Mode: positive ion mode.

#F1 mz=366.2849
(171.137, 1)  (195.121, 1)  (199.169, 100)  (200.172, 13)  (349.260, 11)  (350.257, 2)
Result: Likely formula C18H36O6 ([M+NH4]+, ion C18H40NO6+). Likely class: Fatty Acyls. Observed at 334 s.
Ranked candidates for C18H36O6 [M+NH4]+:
- 2-[2-[2-(2-hydroxyethoxy)ethoxy]ethoxy]ethyl decanoate, CCCCCCCCCC(=O)OCCOCCOCCOCCO 43%
- not listed 57%
Peak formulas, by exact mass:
- 199.169 C12H23O2+ loss of C6H17NO4

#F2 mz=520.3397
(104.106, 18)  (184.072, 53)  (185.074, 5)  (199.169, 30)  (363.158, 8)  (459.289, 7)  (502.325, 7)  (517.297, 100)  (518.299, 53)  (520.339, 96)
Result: lysophosphatidylcholine; LPC 18:2; C26H50NO7P; [M+H]+. Observed at 338 s.
Peak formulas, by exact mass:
- 104.106 C5H14NO+
- 184.072 C5H15NO4P+
- 199.169 C12H23O2+
- 502.325 C26H49NO6P+ loss of H2O
- 520.339 C26H51NO7P+ (precursor)

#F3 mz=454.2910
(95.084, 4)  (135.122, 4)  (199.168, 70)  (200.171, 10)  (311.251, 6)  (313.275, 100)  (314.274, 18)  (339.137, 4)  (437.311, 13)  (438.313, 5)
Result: Level 3: LPE 16:0 | C21H44NO7P | [M+H]+. The spectrum gives chain length, not branching or attachment site. Observed at 341 s.
Peak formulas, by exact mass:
- 199.168 C12H23O2+

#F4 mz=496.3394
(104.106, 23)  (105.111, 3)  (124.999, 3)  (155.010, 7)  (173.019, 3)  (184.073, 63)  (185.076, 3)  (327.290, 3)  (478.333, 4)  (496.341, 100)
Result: Level 3: LPC 16:0 | C24H50NO7P | [M+H]+. The spectrum gives chain length, not branching or attachment site. Observed at 349 s.
Peak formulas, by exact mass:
- 104.106 C5H14NO+
- 124.999 C2H6O4P+
- 155.010 C3H8O5P+
- 184.073 C5H15NO4P+
- 496.341 C24H51NO7P+ (precursor)

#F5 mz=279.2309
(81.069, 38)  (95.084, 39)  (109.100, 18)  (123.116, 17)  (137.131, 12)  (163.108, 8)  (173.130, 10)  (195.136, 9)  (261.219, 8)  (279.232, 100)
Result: Ion formula C18H31O2+; adduct and structure open. Observed at 351 s.
Peak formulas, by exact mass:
- 81.069 C6H9+ loss of C12H22O2
- 95.084 C7H11+ loss of C11H20O2
- 109.100 C8H13+ loss of C10H18O2
- 123.116 C9H15+ loss of C9H16O2
- 137.131 C10H17+ loss of C8H14O2
- 195.136 C12H19O2+ loss of C6H12
- 261.219 C18H29O+ loss of H2O
- 279.232 C18H31O2+ (precursor)

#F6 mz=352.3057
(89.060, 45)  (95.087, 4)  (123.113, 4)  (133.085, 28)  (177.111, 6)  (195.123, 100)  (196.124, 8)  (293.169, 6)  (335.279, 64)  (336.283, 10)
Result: Likely formula C18H38O5 ([M+NH4]+, ion C18H42NO5+). Likely class: Organooxygen compounds. Observed at 351 s.
Ranked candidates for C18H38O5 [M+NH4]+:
- 2-[2-[2-(2-decoxyethoxy)ethoxy]ethoxy]ethanol, CCCCCCCCCCOCCOCCOCCOCCO 49%
- 2-[2-[2-[2-(2-methylnonoxy)ethoxy]ethoxy]ethoxy]ethanol, CCCCCCCC(C)COCCOCCOCCOCCO 6%
- 2-[2-[2-[2-(8-methylnonoxy)ethoxy]ethoxy]ethoxy]ethanol, CC(C)CCCCCCCOCCOCCOCCOCCO 6%
- 2-[2-[2-[2-(2-propylheptoxy)ethoxy]ethoxy]ethoxy]ethanol, CCCCCC(CCC)COCCOCCOCCOCCO 4%
- not listed 35%
Peak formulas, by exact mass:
- 195.123 C8H19O5+ loss of C10H23N
- 335.279 C18H39O5+ loss of NH3

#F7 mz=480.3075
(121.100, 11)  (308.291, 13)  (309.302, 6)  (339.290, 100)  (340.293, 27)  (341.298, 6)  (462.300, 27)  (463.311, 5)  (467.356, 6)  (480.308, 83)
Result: Fragments are those of a lysophosphatidylethanolamine. Mass fits LPE 18:1, C23H46NO7P, as [M+H]+. Observed at 356 s.
Peak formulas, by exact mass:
- 121.100 C9H13+
- 308.291 C20H38NO+ loss of C3H9O6P
- 480.308 C23H47NO7P+ (precursor)

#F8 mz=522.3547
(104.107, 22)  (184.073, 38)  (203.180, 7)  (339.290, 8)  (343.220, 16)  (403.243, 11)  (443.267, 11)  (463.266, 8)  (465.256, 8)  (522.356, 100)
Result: lysophosphatidylcholine; LPC 18:1; C26H52NO7P; [M+H]+. Observed at 358 s.
Peak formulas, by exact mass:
- 104.107 C5H14NO+
- 184.073 C5H15NO4P+
- 339.290 C24H37N+•
- 522.356 C26H53NO7P+ (precursor)

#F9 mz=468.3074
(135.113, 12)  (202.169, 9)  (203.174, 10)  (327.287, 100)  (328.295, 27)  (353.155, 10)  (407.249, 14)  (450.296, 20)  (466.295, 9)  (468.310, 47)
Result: Lipid: LPE 17:0 (C22H46NO7P, [M+H]+). Observed at 364 s.
Peak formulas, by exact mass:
- 327.287 C20H39O3+ loss of C2H8NO4P
- 450.296 C22H45NO6P+ loss of H2O
- 468.310 C22H47NO7P+ (precursor)

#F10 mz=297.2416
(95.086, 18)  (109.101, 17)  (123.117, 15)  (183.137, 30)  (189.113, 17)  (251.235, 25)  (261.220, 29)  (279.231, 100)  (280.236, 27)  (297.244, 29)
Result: Likely formula C18H32O3 ([M+H]+, ion C18H33O3+). Observed at 381 s.
Peak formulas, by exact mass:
- 95.086 C7H11+
- 109.101 C8H13+ loss of C10H20O3
- 123.117 C9H15+ loss of C9H18O3
- 183.137 C11H19O2+ loss of C7H14O
- 251.235 C17H31O+ loss of CH2O2
- 261.220 C18H29O+ loss of 2 H2O
- 279.231 C18H31O2+ loss of H2O
- 297.244 C18H33O3+ (precursor)

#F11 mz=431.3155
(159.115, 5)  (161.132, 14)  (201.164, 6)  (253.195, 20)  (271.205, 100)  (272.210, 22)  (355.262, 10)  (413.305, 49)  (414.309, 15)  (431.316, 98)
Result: Ion formula C27H43O4+; adduct and structure open. Likely class: Steroids and steroid derivatives. Observed at 387 s.
Peak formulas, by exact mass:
- 161.132 C12H17+
- 201.164 C15H21+
- 253.195 C19H25+ loss of C8H18O4
- 271.205 C19H27O+ loss of C8H16O3
- 355.262 C24H35O2+ loss of C3H8O2
- 413.305 C27H41O3+ loss of H2O
- 431.316 C27H43O4+ (precursor)

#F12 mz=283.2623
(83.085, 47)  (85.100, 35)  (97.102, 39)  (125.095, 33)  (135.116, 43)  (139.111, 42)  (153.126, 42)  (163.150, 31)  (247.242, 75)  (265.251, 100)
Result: Ion formula C18H35O2+; adduct and structure open. Observed at 388 s.
Peak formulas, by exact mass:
- 83.085 C6H11+
- 85.100 C6H13+ loss of C12H22O2
- 97.102 C7H13+ loss of C11H22O2
- 125.095 C8H13O+ loss of C10H22O
- 135.116 C10H15+ loss of C8H20O2
- 139.111 C9H15O+ loss of C9H20O
- 153.126 C10H17O+ loss of C8H18O
- 247.242 C18H31+ loss of 2 H2O
- 265.251 C18H33O+ loss of H2O

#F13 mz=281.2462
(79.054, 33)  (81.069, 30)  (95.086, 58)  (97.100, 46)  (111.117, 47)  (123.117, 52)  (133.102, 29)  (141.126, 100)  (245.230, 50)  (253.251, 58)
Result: Ion formula C18H33O2+; adduct and structure open. Observed at 398 s.
Peak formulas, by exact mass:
- 79.054 C6H7+
- 81.069 C6H9+
- 95.086 C7H11+ loss of C11H22O2
- 97.100 C7H13+ loss of C11H20O2
- 111.117 C8H15+ loss of C10H18O2
- 123.117 C9H15+ loss of C9H18O2
- 141.126 C9H17O+ loss of C9H16O
- 253.251 C17H33O+ loss of CO

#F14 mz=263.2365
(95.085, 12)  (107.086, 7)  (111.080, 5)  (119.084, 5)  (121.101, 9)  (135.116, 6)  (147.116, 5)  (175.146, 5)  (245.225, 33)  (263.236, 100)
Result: Ion formula C18H31O+; adduct and structure open. Likely class: Fatty Acyls. Observed at 437 s.
Peak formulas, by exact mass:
- 95.085 C7H11+ loss of C11H20O
- 111.080 C7H11O+ loss of C11H20
- 121.101 C9H13+ loss of C9H18O
- 135.116 C10H15+ loss of C8H16O
- 147.116 C11H15+ loss of C7H16O
- 175.146 C13H19+ loss of C5H12O
- 245.225 C18H29+ loss of H2O
- 263.236 C18H31O+ (precursor)

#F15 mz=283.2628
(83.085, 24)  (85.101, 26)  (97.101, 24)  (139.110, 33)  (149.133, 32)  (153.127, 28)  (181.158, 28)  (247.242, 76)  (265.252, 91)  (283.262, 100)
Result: Ion formula C18H35O2+; adduct and structure open. Observed at 461 s.
Peak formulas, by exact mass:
- 83.085 C6H11+
- 85.101 C6H13+ loss of C12H22O2
- 97.101 C7H13+ loss of C11H22O2
- 153.127 C10H17O+ loss of C8H18O
- 181.158 C12H21O+ loss of C6H14O
- 247.242 C18H31+ loss of 2 H2O
- 265.252 C18H33O+ loss of H2O
- 283.262 C18H35O2+ (precursor)

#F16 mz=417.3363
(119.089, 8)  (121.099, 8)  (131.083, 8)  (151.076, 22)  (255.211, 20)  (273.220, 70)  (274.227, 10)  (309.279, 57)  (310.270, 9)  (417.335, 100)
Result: Ion formula C27H45O3+; adduct and structure open. Observed at 467 s.
Ranked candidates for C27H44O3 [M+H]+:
- CC1=C(CCC(C)CO)OC2CC3C4CCC5CC(O)CCC5(C)C4CCC3(C)C12 14%
- Tigogenin, CC1CCC2(OC1)OC1CC3C4CCC5CC(O)CCC5(C)C4CCC3(C)C1C2C 13%
- CC1CCC2(OC1)OC1CC3C4CCC5CCC(O)CC5(C)C4CCC3(C)C1C2C 6%
- CC(C)=CC1OC2CC3C4CCC5CC(O)CCC5(C)C4CCC3(C)C2C(C)C1O 5%
- not listed 62%
Peak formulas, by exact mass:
- 255.211 C19H27+ loss of C8H18O3
- 273.220 C19H29O+ loss of C8H16O2
- 274.227 C19H30O+•
- 309.279 C20H37O2+ loss of C7H8O
- 417.335 C27H45O3+ (precursor)

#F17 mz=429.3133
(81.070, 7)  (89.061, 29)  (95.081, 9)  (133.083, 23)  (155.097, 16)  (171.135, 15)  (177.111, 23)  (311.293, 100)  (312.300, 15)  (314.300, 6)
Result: Unknown. Observed at 478 s.

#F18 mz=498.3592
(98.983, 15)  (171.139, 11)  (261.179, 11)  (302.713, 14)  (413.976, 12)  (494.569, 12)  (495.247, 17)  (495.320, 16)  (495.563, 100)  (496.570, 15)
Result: No confident match or formula. Observed at 506 s.

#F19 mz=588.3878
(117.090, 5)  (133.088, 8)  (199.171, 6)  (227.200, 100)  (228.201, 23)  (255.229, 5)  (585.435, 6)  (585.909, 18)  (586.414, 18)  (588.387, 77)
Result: No confident match or formula. Observed at 517 s.

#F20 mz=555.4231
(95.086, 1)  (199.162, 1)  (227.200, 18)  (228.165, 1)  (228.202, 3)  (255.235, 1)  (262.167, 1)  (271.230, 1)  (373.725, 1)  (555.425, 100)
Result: Unassigned. Observed at 520 s.

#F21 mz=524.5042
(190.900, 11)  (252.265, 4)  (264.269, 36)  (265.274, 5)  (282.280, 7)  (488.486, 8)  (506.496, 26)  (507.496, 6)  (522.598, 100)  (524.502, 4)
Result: ceramide; Cer 18:1;O2/15:0; C33H65NO3; [M+H]+. Observed at 571 s.
Peak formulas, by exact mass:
- 264.269 C18H34N+
- 524.502 C33H66NO3+ (precursor)

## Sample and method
Organism or sample type: Homo sapiens
Instrument: maXis
Study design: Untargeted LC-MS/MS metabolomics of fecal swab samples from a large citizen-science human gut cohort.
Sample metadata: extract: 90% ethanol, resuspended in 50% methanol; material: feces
Dataset: AmericanGut3K dataset
